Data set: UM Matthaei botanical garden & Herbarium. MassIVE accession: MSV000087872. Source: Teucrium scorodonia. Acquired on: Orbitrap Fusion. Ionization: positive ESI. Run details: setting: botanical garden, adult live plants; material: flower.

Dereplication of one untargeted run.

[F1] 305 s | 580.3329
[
  69.071 | 336
  81.070 | 1496 = C6H9+
  85.029 | 1187 = C4H5O2+
  93.070 | 1024 = C7H9+
  95.086 | 2715 = C7H11+
  97.029 | 221
  105.070 | 1110 = C8H9+
  107.086 | 2312 = C8H11+
  109.101 | 2776 = C8H13+
  119.086 | 1315 = C9H11+
  121.101 | 1111 = C9H13+
  123.117 | 903 = C9H15+
  125.096 | 217
  127.039 | 599 = C6H7O3+
  133.101 | 1411 = C10H13+
  135.117 | 842 = C10H15+
  145.049 | 1176 = C6H9O4+
  147.117 | 2780 = C11H15+
  149.132 | 203
  151.112 | 509 = C10H15O+
  161.132 | 1398 = C12H17+
  163.060 | 524 = C6H11O5+
  163.148 | 1241 = C12H19+
  165.128 | 262
  175.148 | 743 = C13H19+
  203.179 | 9999 = C15H23+
  221.190 | 736 = C15H25O+
]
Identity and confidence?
Likely formula C27H46O12 ([M+NH4]+, ion C27H50NO12+). Class: Prenol lipids. Confidence 0.99.

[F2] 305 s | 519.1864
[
  85.030 | 1316
  137.060 | 7695 = C8H9O2+
  161.060 | 1572 = C10H9O2+
  163.075 | 1927 = C10H11O2+
  165.055 | 1626 = C9H9O3+
  175.075 | 785 = C11H11O2+
  177.054 | 820 = C10H9O3+
  191.070 | 2113 = C11H11O3+
  203.070 | 923 = C12H11O3+
  215.070 | 863 = C13H11O3+
  217.086 | 2590 = C13H13O3+
  249.091 | 572 = C17H13O2+
  261.091 | 1069 = C18H13O2+
  275.070 | 481 = C18H11O3+
  277.086 | 1714 = C18H13O3+
  279.101 | 807 = C18H15O3+
  289.086 | 3977
  291.101 | 1517 = C19H15O3+
  295.096 | 644 = C18H15O4+
  306.088 | 511
  307.096 | 9755 = C19H15O4+
  309.112 | 3354 = C19H17O4+
  321.112 | 9999 = C20H17O4+ (C6H14O7 lost)
  323.127 | 2230 = C20H19O4+ (C6H12O7 lost)
  327.122 | 8705 = C19H19O5+ (C7H12O6 lost)
  339.122 | 8510 = C20H19O5+ (C6H12O6 lost)
  341.139 | 922 = C20H21O5+ (C6H10O6 lost)
  357.133 | 4199 = C20H21O6+ (C6H10O5 lost)
]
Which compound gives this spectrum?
The ion is C26H31O11+. Confidence 0.98.

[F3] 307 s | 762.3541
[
  85.029 | 452 = C4H5O2+
  105.019 | 307
  109.029 | 221
  127.039 | 887 = C6H7O3+
  129.941 | 269
  145.050 | 442 = C6H9O4+
  176.874 | 208
  181.086 | 1020 = C10H13O3+
  189.092 | 321
  203.106 | 1636 = C13H15O2+
  215.107 | 736 = C14H15O2+
  221.117 | 1393 = C13H17O3+
  299.200 | 9999 = C20H27O2+
  311.195 | 306
  317.211 | 5092 = C20H29O3+
  341.212 | 648 = C22H29O3+
  673.937 | 412
]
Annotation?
Likely formula C35H52O17 ([M+NH4]+, ion C35H56NO17+). Class: Prenol lipids. Confidence 0.98.

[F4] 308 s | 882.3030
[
  69.034 | 242
  85.029 | 360
  109.029 | 294
  121.065 | 208
  127.039 | 558 = C6H7O3+
  129.055 | 421 = C6H9O3+
  145.050 | 227
  147.044 | 3916 = C9H7O2+
  189.075 | 292
  205.071 | 206
  284.128 | 9999 = C17H18NO3+
  326.139 | 220
  430.186 | 1164 = C23H28NO7+
  472.196 | 1167 = C25H30NO8+
]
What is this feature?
Likely formula C40H51NO21 ([M+H]+, ion C40H52NO21+). Class: Organooxygen compounds. Confidence 0.96.

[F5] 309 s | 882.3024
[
  85.029 | 314
  109.029 | 316
  127.039 | 500 = C6H7O3+
  129.054 | 266
  147.044 | 3432 = C9H7O2+
  187.060 | 257
  205.071 | 241
  284.128 | 9999 = C17H18NO3+
  430.186 | 1435 = C23H28NO7+
  472.196 | 762 = C25H30NO8+
]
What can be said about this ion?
Likely formula C40H51NO21 ([M+H]+, ion C40H52NO21+). Class: Organooxygen compounds. Confidence 0.95.

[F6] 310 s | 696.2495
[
  71.050 | 458 = C4H7O+
  85.029 | 614 = C4H5O2+
  109.029 | 640 = C6H5O2+
  121.065 | 252
  127.039 | 787 = C6H7O3+
  129.054 | 323
  147.044 | 9999 = C9H7O2+
  165.055 | 1463 = C9H9O3+
  285.112 | 200
  291.084 | 341
  395.097 | 6176 = C18H19O10+
]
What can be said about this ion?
Likely formula C32H38O16 ([M+NH4]+, ion C32H42NO16+). Class: Cinnamic acids and derivatives. Confidence 0.99.

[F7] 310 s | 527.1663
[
  84.045 | 8837 = C4H6NO+
  97.029 | 1002 = C5H5O2+
  136.076 | 647 = C8H10NO+
  138.055 | 3610 = C7H8NO2+
  174.055 | 1357 = C10H8NO2+
  191.033 | 645
  216.874 | 531
  281.711 | 509
  298.107 | 953 = C17H16NO4+
  308.091 | 3401 = C18H14NO4+
  326.102 | 9999 = C18H16NO5+
  353.658 | 553
  354.096 | 1280 = C19H16NO6+ (C7H11NO4 lost)
  372.109 | 4399 = C19H18NO7+ (C7H9NO3 lost)
  398.123 | 3152 = C21H20NO7+ (C5H7NO3 lost)
  444.126 | 670
  463.151 | 541 = C25H23N2O7+ (CH2O2 + H2O lost)
  491.231 | 865
  509.153 | 1023
  527.168 | 559 = precursor
]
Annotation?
The ion is C26H27N2O10+. Another ion of the same compound would help confirm this. Confidence 0.93.

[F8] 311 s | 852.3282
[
  85.029 | 389
  111.044 | 590 = C6H7O2+
  127.039 | 667 = C6H7O3+
  129.054 | 814 = C6H9O3+
  161.060 | 4282 = C10H9O2+
  187.060 | 588 = C8H11O5+
  189.076 | 495 = C8H13O5+
  205.071 | 366
  298.143 | 9999 = C18H20NO3+
  365.080 | 294
  371.147 | 461
  404.864 | 292
  486.212 | 4011 = C26H32NO8+
  605.107 | 293
]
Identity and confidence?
Likely formula C40H53NO19 ([M+H]+, ion C40H54NO19+). Class: Organooxygen compounds. Confidence 0.98.

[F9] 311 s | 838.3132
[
  69.034 | 284
  85.029 | 281
  109.029 | 325
  111.044 | 235
  127.039 | 482 = C6H7O3+
  129.055 | 669 = C6H9O3+
  147.044 | 3112 = C9H7O2+
  187.060 | 549 = C8H11O5+
  189.076 | 342
  205.070 | 555 = C8H13O6+
  284.128 | 9999 = C17H18NO3+
  472.196 | 2137 = C25H30NO8+
]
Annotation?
Likely formula C39H51NO19 ([M+H]+, ion C39H52NO19+). Class: Organooxygen compounds. Confidence 0.98.

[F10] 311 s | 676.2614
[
  69.034 | 427 = C4H5O+
  85.029 | 284
  109.029 | 578 = C6H5O2+
  111.045 | 342
  121.065 | 287
  127.039 | 804 = C6H7O3+
  129.055 | 710 = C6H9O3+
  145.050 | 234
  147.044 | 4228 = C9H7O2+
  187.060 | 885 = C8H11O5+
  189.076 | 327
  205.071 | 549 = C8H13O6+
  284.128 | 9999 = C17H18NO3+
  326.137 | 246
  472.196 | 1394 = C25H30NO8+
]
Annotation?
Likely formula C33H41NO14 ([M+H]+, ion C33H42NO14+). Confidence 0.98.

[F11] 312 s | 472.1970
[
  69.034 | 1426 = C4H5O+
  71.050 | 201
  83.050 | 542 = C5H7O+
  85.029 | 274
  111.044 | 560 = C6H7O2+
  121.065 | 543 = C8H9O+
  129.055 | 2258 = C6H9O3+
  147.044 | 8979 = C9H7O2+
  189.076 | 607 = C8H13O5+
  284.128 | 9999 = C17H18NO3+ (C8H12O5 lost)
  326.138 | 492 = C19H20NO4+ (C6H10O4 lost)
  472.199 | 412 = precursor
]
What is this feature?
The ion is C25H30NO8+. Confidence 0.99.

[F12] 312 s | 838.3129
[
  69.034 | 321
  85.029 | 251
  109.029 | 283
  111.044 | 254
  127.039 | 502 = C6H7O3+
  129.055 | 601 = C6H9O3+
  147.044 | 3091 = C9H7O2+
  187.060 | 636 = C8H11O5+
  189.076 | 319
  205.070 | 415 = C8H13O6+
  284.128 | 9999 = C17H18NO3+
  472.196 | 2403 = C25H30NO8+
]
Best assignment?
Likely formula C39H51NO19 ([M+H]+, ion C39H52NO19+). Class: Organooxygen compounds. Confidence 0.98.
